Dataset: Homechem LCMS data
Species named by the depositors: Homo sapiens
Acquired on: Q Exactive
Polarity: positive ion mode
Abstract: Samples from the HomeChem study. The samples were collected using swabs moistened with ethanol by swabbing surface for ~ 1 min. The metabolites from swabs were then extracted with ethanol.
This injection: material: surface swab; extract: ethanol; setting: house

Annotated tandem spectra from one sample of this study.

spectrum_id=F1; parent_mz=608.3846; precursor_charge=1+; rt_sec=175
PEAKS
> 89.0596 | 100 = C4H9O2+
> 133.0857 | 53 = C6H13O3+
> 177.1119 | 13 = C8H17O4+
> 87.0440 | 13 = C4H7O2+
> 591.3578 | 6
> 131.0701 | 4
Result: [M+NH4]+ of C26H54O14. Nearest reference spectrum HO-PEG13-OH, OCCOCCOCCOCCOCCOCCOCCOCCOCCOCCOCCOCCOCCO; the fit is partial, so an isomer is as likely.

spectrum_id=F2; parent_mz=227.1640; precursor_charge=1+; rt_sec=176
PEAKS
> 125.0959 | 100
> 109.1011 | 89 = C8H13+ (loss of C5H10O3)
> 151.1115 | 58 = C10H15O+ (loss of C3H8O2)
> 209.1532 | 40 = C13H21O2+ (loss of H2O)
> 97.1011 | 39 = C7H13+ (loss of C6H10O3)
> 123.0802 | 37 = C8H11O+ (loss of C5H12O2)
> 127.1115 | 30 = C8H15O+ (loss of C5H8O2)
> 107.0854 | 29 = C8H11+ (loss of C5H12O3)
> 99.0802 | 21 = C6H11O+ (loss of C7H12O2)
> 149.1323 | 20 = C11H17+ (loss of C2H6O3)
> 93.0699 | 20 = C7H9+ (loss of C6H14O3)
> 189.1117 | 19
> 191.1426 | 19 = C13H19O+ (loss of 2 H2O)
> 181.0494 | 19
> 173.1325 | 15 = C13H17+ (loss of 3 H2O)
> 121.1011 | 15 = C9H13+ (loss of C4H10O3)
> 81.0698 | 15 = C6H9+ (loss of C7H14O3)
> 133.1008 | 15 = C10H13+ (loss of C3H10O3)
Result: Composition C13H23O3+; not identified further. Estimated probability 1.00.

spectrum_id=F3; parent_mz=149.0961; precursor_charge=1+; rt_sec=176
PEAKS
> 131.0853 | 100 = C10H11+ (loss of H2O)
> 149.0959 | 92 = C10H13O+ precursor
> 107.0854 | 78 = C8H11+ (loss of C2H2O)
> 93.0698 | 53 = C7H9+ (loss of C3H4O)
> 121.1010 | 46 = C9H13+ (loss of CO)
> 91.0541 | 39 = C7H7+ (loss of C3H6O)
> 105.0334 | 15 = C7H5O+ (loss of C3H8)
> 79.0543 | 15 = C6H7+ (loss of C4H6O)
> 105.0697 | 14 = C8H9+ (loss of C2H4O)
> 129.0696 | 9
> 116.0619 | 8
> 121.0646 | 7 = C8H9O+ (loss of C2H4)
> 81.0699 | 7 = C6H9+ (loss of C4H4O)
> 95.0490 | 4 = C6H7O+ (loss of C4H6)
> 107.0489 | 4
> 119.0853 | 4
Result: Composition C10H13O+; not identified further. Estimated probability 1.00.

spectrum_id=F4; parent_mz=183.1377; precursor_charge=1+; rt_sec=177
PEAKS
> 123.1166 | 100 = C9H15+ (loss of C2H4O2)
> 95.0490 | 92 = C6H7O+ (loss of C5H12O)
> 95.0854 | 85 = C7H11+ (loss of C4H8O2)
> 123.0439 | 61
> 99.0438 | 43 = C5H7O2+ (loss of C6H12)
> 123.0801 | 41 = C8H11O+ (loss of C3H8O)
> 141.1270 | 37 = C9H17O+ (loss of C2H2O)
> 165.0909 | 36
> 125.0959 | 32
> 125.0595 | 30 = C7H9O2+ (loss of C4H10)
> 137.0958 | 28 = C9H13O+ (loss of C2H6O)
> 89.0596 | 26
> 81.0699 | 24 = C6H9+ (loss of C5H10O2)
> 183.1372 | 22 = C11H19O2+ precursor
> 155.0700 | 21
> 140.0465 | 18
> 97.0646 | 17 = C6H9O+ (loss of C5H10O)
> 109.0648 | 16 = C7H9O+ (loss of C4H10O)
Result: Composition C11H19O2+; not identified further. Estimated probability 1.00.

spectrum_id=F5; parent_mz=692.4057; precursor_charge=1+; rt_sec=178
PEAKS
> 89.0596 | 100 = C4H9O2+
> 133.0857 | 52 = C6H13O3+
> 87.0440 | 39 = C4H7O2+
> 99.0439 | 26 = C5H7O2+
> 111.0438 | 19 = C6H7O2+
> 155.0701 | 17 = C8H11O3+
> 675.3771 | 14 = C30H59O16+ (loss of NH3)
> 177.1117 | 12 = C8H17O4+
> 125.0595 | 9 = C7H9O2+
> 83.0492 | 8 = C5H7O+
> 131.0699 | 6 = C6H11O3+
> 173.0804 | 5 = C8H13O4+
> 137.0596 | 4 = C8H9O2+
> 129.0543 | 4
> 95.0491 | 4
> 199.0962 | 3
> 113.0596 | 3
Result: Ion C30H62NO16+, likely [M+NH4]+ of C30H58O16; structure open. Estimated probability 0.98.

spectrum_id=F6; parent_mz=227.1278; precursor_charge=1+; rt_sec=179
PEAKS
> 227.1274 | 100 = C12H19O4+ precursor
> 125.0959 | 55
> 97.1010 | 44 = C7H13+ (loss of C5H6O4)
> 189.1118 | 25 = C9H17O4+ (loss of C3H2)
> 107.0854 | 16 = C8H11+ (loss of C4H8O4)
> 171.1012 | 11 = C9H15O3+ (loss of C3H4O)
> 83.0855 | 10 = C6H11+ (loss of C6H8O4)
> 79.0543 | 10 = C6H7+ (loss of C6H12O4)
> 135.0801 | 7 = C9H11O+ (loss of C3H8O3)
> 109.1010 | 7 = C8H13+ (loss of C4H6O4)
> 81.0699 | 7 = C6H9+ (loss of C6H10O4)
> 93.0697 | 5 = C7H9+ (loss of C5H10O4)
> 153.0907 | 5 = C9H13O2+ (loss of C3H6O2)
> 143.1063 | 3 = C8H15O2+ (loss of C4H4O2)
> 117.0696 | 2 = C9H9+ (loss of C3H10O4)
> 111.0802 | 2
Result: Composition C12H19O4+; not identified further. Estimated probability 1.00.

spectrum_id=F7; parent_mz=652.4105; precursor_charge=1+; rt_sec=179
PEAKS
> 89.0596 | 100 = C4H9O2+
> 133.0857 | 52 = C6H13O3+
> 87.0440 | 14 = C4H7O2+
> 177.1118 | 12 = C8H17O4+
> 635.3841 | 5
Result: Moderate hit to HO-PEG14-OH, OCCOCCOCCOCCOCCOCCOCCOCCOCCOCCOCCOCCOCCOCCO; C28H58O15 as [M+NH4]+. The formula is firmer than the structure.

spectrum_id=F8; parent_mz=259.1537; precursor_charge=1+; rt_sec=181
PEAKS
> 111.0439 | 100 = C6H7O2+ (loss of C7H16O3)
> 101.0596 | 48 = C5H9O2+ (loss of C8H14O3)
> 129.0544 | 43 = C6H9O3+ (loss of C7H14O2)
> 259.1534 | 41 = C13H23O5+ precursor
> 83.0491 | 23 = C5H7O+ (loss of C8H16O4)
> 169.0856 | 17 = C9H13O3+ (loss of C4H10O2)
> 187.0961 | 16 = C9H15O4+ (loss of C4H8O)
> 147.0649 | 12 = C6H11O4+ (loss of C7H12O)
> 95.0853 | 5 = C7H11+ (loss of C6H12O5)
> 141.0907 | 3
Result: Best ion formula, uncertain: C13H23O5+. Estimated probability 0.67.
